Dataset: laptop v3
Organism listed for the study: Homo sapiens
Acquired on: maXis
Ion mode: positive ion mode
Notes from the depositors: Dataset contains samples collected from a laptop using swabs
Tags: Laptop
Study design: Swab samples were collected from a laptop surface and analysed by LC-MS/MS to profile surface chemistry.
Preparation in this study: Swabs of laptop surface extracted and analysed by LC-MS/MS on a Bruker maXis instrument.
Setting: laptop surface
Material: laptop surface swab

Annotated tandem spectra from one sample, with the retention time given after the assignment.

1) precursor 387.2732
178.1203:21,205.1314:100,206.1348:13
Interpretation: Ion formula C20H36N4NaO2+; adduct and structure open. Estimated probability 0.98. Retention 3.6 min.
Fragment ions: 205.1314 = C10H18N2NaO+ | 178.1203 = C9H17NNaO+

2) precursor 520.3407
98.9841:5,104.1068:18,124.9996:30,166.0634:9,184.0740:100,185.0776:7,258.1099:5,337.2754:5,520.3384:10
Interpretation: [M+H]+ of LPC 18:2, C26H50NO7P (rule-based lipid annotation). Double-bond position and branching are not determined. Retention 5.4 min.
Fragment ions: 520.3384 = C26H51NO7P+ (precursor) | 337.2754 = C21H37O3+ | 258.1099 = C8H21NO6P+ | 184.0740 = C5H15NO4P+ | 166.0634 = C5H13NO3P+ | 124.9996 = C2H6O4P+ | 104.1068 = C5H14NO+ | 98.9841 = H4O4P+

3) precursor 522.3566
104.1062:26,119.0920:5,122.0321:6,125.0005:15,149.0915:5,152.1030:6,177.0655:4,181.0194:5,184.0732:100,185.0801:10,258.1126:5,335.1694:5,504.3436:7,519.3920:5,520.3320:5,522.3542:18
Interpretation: Level 3: LPC 18:1 | C26H52NO7P | [M+H]+. Retention 5.7 min.
Fragment ions: 522.3542 = C26H53NO7P+ (precursor) | 504.3436 = C26H51NO6P+ | 185.0801 = C9H13O4+ | 184.0732 = C5H15NO4P+ | 125.0005 = C2H6O4P+ | 104.1062 = C5H14NO+

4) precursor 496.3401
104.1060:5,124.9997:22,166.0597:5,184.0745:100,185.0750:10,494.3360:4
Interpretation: Fragments are those of a lysophosphatidylcholine. Mass fits LPC 16:0, C24H50NO7P, as [M+H]+. Retention 5.5 min.
Fragment ions: 184.0745 = C12H10NO+ | 124.9997 = C2H6O4P+ | 104.1060 = C5H14NO+

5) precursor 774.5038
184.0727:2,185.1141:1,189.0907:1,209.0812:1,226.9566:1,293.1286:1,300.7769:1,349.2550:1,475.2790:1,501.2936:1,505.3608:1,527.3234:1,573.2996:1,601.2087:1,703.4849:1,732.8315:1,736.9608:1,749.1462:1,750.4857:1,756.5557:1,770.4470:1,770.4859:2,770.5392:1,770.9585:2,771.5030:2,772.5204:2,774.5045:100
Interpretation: Level 3: PC 36:8 | C44H72NO8P | [M+H]+. Retention 7.5 min.
Fragment ions: 774.5045 = C44H73NO8P+ (precursor) | 573.2996 = C32H46O7P+ | 475.2790 = C24H44O7P+ | 293.1286 = C16H22O3P+ | 209.0812 = C11H13O4+ | 189.0907 = C12H13O2+ | 184.0727 = C5H15NO4P+

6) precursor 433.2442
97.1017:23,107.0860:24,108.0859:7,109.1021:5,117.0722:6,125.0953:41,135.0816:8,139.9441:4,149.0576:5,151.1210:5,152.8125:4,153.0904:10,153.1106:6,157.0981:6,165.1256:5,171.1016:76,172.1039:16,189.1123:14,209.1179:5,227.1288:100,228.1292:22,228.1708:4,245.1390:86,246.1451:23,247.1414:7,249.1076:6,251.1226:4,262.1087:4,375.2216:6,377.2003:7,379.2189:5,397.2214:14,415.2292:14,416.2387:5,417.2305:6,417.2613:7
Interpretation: Best ion formula, uncertain: C21H37O9+. Retention 4.4 min.
Fragment ions: 397.2214 = C21H33O7+ | 245.1390 = C12H21O5+ | 227.1288 = C12H19O4+ | 209.1179 = C12H17O3+ | 189.1123 = C9H17O4+ | 171.1016 = C9H15O3+ | 153.0904 = C9H13O2+ | 125.0953 = C8H13O+ | 109.1021 = C8H13+ | 107.0860 = C8H11+ | 97.1017 = C7H13+
